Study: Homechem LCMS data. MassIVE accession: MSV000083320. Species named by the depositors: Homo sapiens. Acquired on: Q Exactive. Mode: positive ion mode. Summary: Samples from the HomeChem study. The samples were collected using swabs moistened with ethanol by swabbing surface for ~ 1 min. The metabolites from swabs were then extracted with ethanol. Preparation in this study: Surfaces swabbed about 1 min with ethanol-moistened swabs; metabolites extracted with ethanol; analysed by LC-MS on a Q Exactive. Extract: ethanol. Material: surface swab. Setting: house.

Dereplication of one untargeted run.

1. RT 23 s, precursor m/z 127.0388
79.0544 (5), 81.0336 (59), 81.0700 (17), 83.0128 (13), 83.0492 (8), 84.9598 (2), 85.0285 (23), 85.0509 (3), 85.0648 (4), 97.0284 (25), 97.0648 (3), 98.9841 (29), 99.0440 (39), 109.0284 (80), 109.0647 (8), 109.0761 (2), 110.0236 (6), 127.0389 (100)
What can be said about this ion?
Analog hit: 3,4-dihydroxyphenylglycol | OCC(O)c1ccc(O)c(O)c1 | [M+H-H2O]+ | delta -26.0157 | -C2H2. Ion formula C6H7O3+. Treat the relationship as a lead only.
Peak assignments: 127.0389 C6H7O3+ (precursor); 109.0284 C6H5O2+ loss of H2O; 99.0440 C5H7O2+ loss of CO; 97.0284 C5H5O2+ loss of CH2O; 85.0285 C4H5O2+ loss of C2H2O; 83.0492 C5H7O+ loss of CO2; 83.0128 C4H3O2+ loss of C2H4O; 81.0336 C5H5O+ loss of CH2O2

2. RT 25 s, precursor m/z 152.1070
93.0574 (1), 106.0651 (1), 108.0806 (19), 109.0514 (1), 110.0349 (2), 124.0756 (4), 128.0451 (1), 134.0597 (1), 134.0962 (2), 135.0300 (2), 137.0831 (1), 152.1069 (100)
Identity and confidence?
C9H14NO+; most likely C9H13NO as [M+H]+. No structure assigned.
Peak assignments: 152.1069 C9H14NO+ (precursor); 134.0962 C9H12N+ loss of H2O; 124.0756 C7H10NO+ loss of C2H4; 108.0806 C7H10N+ loss of C2H4O; 106.0651 C7H8N+ loss of C2H6O

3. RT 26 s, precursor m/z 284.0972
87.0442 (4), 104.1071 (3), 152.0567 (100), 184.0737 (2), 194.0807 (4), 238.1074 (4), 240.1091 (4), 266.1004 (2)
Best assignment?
C10H14N5O5+; most likely C10H13N5O5 as [M+H]+. No structure assigned.
Peak assignments: 240.1091 C9H14N5O3+ loss of CO2; 152.0567 C5H6N5O+ loss of C5H8O4; 87.0442 C4H7O2+ loss of C6H7N5O3
Candidates for C10H13N5O5 [M+H]+, with the chance of each: 0.10 Crotonoside, Nc1nc(O)nc2c1ncn2C1OC(CO)C(O)C1O; 0.05 Guanosine, Nc1nc2c(ncn2C2OC(CO)C(O)C2O)c(=O)[nH]1; 0.85 something else

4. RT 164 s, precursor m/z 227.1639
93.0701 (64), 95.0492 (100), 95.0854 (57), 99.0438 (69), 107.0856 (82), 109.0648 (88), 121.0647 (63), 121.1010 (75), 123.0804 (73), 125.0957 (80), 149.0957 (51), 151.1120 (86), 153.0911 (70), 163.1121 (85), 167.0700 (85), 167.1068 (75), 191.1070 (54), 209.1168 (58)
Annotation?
Level 3: related to the [M+H]+ ion of 5-Dodecanolide, CCCCCCCC1CCCC(=O)O1, with +CO (+27.9949 Da). Likely C13H22O3, observed as [M+H]+. The scaffold is a hypothesis.
Peak assignments: 167.1068 C10H15O2+ loss of C3H8O; 163.1121 C11H15O+ loss of C2H8O2; 153.0911 C9H13O2+ loss of C4H10O; 151.1120 C10H15O+ loss of C3H8O2; 149.0957 C10H13O+ loss of C3H10O2; 123.0804 C8H11O+ loss of C5H12O2; 121.0647 C8H9O+ loss of C5H14O2; 109.0648 C7H9O+ loss of C6H14O2; 107.0856 C8H11+ loss of C5H12O3; 95.0854 C7H11+ loss of C6H12O3; 95.0492 C6H7O+ loss of C7H16O2; 93.0701 C7H9+ loss of C6H14O3

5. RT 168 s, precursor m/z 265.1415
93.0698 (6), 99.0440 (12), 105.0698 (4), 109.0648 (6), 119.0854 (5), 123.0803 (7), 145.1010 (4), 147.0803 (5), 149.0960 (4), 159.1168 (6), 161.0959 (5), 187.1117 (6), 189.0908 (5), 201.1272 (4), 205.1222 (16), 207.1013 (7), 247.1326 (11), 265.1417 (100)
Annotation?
The ion is C13H22NaO4+. Another ion of the same compound would help confirm this.
Peak assignments: 265.1417 C13H22NaO4+ (precursor); 205.1222 C13H17O2+ loss of H5NaO2; 187.1117 C13H15O+ loss of H7NaO3; 161.0959 C11H13O+ loss of C2H9NaO3; 159.1168 C12H15+ loss of CH7NaO4; 149.0960 C10H13O+ loss of C3H9NaO3; 147.0803 C10H11O+ loss of C3H11NaO3; 145.1010 C11H13+ loss of C2H9NaO4; 123.0803 C8H11O+ loss of C5H11NaO3; 119.0854 C9H11+ loss of C4H11NaO4; 109.0648 C7H9O+ loss of C6H13NaO3; 105.0698 C8H9+ loss of C5H13NaO4; 99.0440 C5H7O2+ loss of C8H15NaO2; 93.0698 C7H9+ loss of C6H13NaO4

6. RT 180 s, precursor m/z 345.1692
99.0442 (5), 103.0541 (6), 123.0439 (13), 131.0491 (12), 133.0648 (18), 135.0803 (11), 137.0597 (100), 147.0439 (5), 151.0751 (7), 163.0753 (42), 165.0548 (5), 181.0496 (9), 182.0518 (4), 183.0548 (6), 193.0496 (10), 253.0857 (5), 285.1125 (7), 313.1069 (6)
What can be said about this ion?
The ion is C20H25O5+.
Peak assignments: 285.1125 C17H17O4+ loss of C3H8O; 193.0496 C10H9O4+ loss of C10H16O; 181.0496 C9H9O4+ loss of C11H16O; 165.0548 C9H9O3+ loss of C11H16O2; 163.0753 C10H11O2+ loss of C10H14O3; 151.0751 C9H11O2+ loss of C11H14O3; 147.0439 C9H7O2+ loss of C11H18O3; 137.0597 C8H9O2+; 133.0648 C9H9O+; 131.0491 C9H7O+; 123.0439 C7H7O2+; 103.0541 C8H7+; 99.0442 C5H7O2+

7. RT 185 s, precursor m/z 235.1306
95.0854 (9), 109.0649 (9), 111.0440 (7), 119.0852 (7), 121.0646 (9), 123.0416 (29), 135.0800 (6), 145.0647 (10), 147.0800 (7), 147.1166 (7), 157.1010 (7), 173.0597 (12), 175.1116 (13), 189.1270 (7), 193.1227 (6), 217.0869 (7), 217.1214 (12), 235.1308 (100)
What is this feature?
The ion is C12H20NaO3+. Another ion of the same compound would help confirm this.
Peak assignments: 235.1308 C12H20NaO3+ (precursor); 193.1227 C12H17O2+ loss of H3NaO; 175.1116 C12H15O+ loss of H5NaO2; 157.1010 C12H13+ loss of H7NaO3; 147.1166 C11H15+ loss of CH5NaO3; 147.0800 C10H11O+ loss of C2H9NaO2; 123.0416 C5H8NaO2+ loss of C7H12O; 121.0646 C8H9O+ loss of C4H11NaO2; 119.0852 C9H11+ loss of C3H9NaO3; 111.0440 C6H7O2+ loss of C6H13NaO; 109.0649 C7H9O+ loss of C5H11NaO2; 95.0854 C7H11+ loss of C5H9NaO3

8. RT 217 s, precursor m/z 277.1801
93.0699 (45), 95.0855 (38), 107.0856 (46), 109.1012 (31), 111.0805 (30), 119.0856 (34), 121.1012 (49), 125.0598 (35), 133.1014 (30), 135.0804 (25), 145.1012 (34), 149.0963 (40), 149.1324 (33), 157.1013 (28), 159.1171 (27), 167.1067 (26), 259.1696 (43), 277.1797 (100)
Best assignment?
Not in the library, but it fragments like Nootkatone (C=C(C)C1CCC2=CC(=O)CC(C)C2(C)C1) offset by +58.0055 = +C2H2O2. Formula C17H24O3, [M+H]+. Treat the relationship as a lead only.
Peak assignments: 277.1797 C17H25O3+ (precursor); 259.1696 C17H23O2+ loss of H2O; 167.1067 C10H15O2+ loss of C7H10O; 159.1171 C12H15+ loss of C5H10O3; 149.1324 C11H17+ loss of C6H8O3; 149.0963 C10H13O+ loss of C7H12O2; 145.1012 C11H13+ loss of C6H12O3; 133.1014 C10H13+ loss of C7H12O3; 125.0598 C7H9O2+ loss of C10H16O; 119.0856 C9H11+ loss of C8H14O3; 111.0805 C7H11O+ loss of C10H14O2; 109.1012 C8H13+ loss of C9H12O3; 107.0856 C8H11+ loss of C9H14O3; 95.0855 C7H11+ loss of C10H14O3; 93.0699 C7H9+ loss of C10H16O3

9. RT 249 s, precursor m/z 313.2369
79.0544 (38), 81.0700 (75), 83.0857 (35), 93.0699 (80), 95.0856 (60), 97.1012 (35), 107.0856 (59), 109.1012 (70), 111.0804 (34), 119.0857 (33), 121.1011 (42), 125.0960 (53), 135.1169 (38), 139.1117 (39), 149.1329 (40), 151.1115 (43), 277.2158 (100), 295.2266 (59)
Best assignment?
Level 3: related to FA 18:2;O, with +O (+15.9949 Da). Formula C18H32O4, [M+H]+. The formula is firmer than the structure.
Peak assignments: 295.2266 C18H31O3+ loss of H2O; 277.2158 C18H29O2+ loss of 2 H2O; 151.1115 C10H15O+ loss of C8H18O3; 149.1329 C11H17+ loss of C7H16O4; 139.1117 C9H15O+ loss of C9H18O3; 135.1169 C10H15+ loss of C8H18O4; 119.0857 C9H11+ loss of C9H22O4; 111.0804 C7H11O+; 109.1012 C8H13+; 107.0856 C8H11+; 97.1012 C7H13+; 95.0856 C7H11+; 93.0699 C7H9+; 83.0857 C6H11+; 81.0700 C6H9+; 79.0544 C6H7+

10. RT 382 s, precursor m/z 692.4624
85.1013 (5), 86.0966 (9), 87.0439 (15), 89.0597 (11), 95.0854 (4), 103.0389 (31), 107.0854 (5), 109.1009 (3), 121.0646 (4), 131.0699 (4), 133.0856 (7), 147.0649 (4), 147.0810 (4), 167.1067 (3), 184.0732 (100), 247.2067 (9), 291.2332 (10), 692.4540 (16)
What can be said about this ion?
Precursor ion composition C39H67NO7P+; no structure assigned.
Peak assignments: 184.0732 C5H15NO4P+; 147.0810 C10H11O+; 147.0649 C6H11O4+; 131.0699 C6H11O3+; 107.0854 C8H11+; 103.0389 C4H7O3+; 95.0854 C7H11+; 87.0439 C4H7O2+; 86.0966 C5H12N+; 85.1013 C6H13+

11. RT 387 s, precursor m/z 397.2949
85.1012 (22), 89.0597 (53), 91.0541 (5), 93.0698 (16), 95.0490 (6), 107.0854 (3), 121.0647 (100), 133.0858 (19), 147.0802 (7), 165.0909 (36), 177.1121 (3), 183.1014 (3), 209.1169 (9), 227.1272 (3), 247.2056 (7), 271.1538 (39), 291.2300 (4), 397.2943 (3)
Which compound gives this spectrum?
The ion is C23H41O5+.
Peak assignments: 397.2943 C23H41O5+ (precursor); 271.1538 C14H23O5+ loss of C9H18; 247.2056 C17H27O+ loss of C6H14O4; 209.1169 C12H17O3+ loss of C11H24O2; 165.0909 C10H13O2+; 147.0802 C10H11O+; 121.0647 C8H9O+; 95.0490 C6H7O+; 93.0698 C7H9+; 91.0541 C7H7+; 85.1012 C6H13+

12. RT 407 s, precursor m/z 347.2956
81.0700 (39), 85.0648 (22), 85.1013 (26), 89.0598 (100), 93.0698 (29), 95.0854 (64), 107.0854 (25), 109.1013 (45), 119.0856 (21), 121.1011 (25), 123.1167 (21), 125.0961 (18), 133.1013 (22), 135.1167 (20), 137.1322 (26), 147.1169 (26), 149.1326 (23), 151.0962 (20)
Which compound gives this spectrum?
The ion is C23H39O2+.
Peak assignments: 149.1326 C11H17+ loss of C12H22O2; 147.1169 C11H15+; 137.1322 C10H17+; 135.1167 C10H15+; 133.1013 C10H13+; 123.1167 C9H15+; 119.0856 C9H11+; 109.1013 C8H13+; 107.0854 C8H11+; 95.0854 C7H11+; 93.0698 C7H9+; 85.1013 C6H13+; 85.0648 C5H9O+; 81.0700 C6H9+
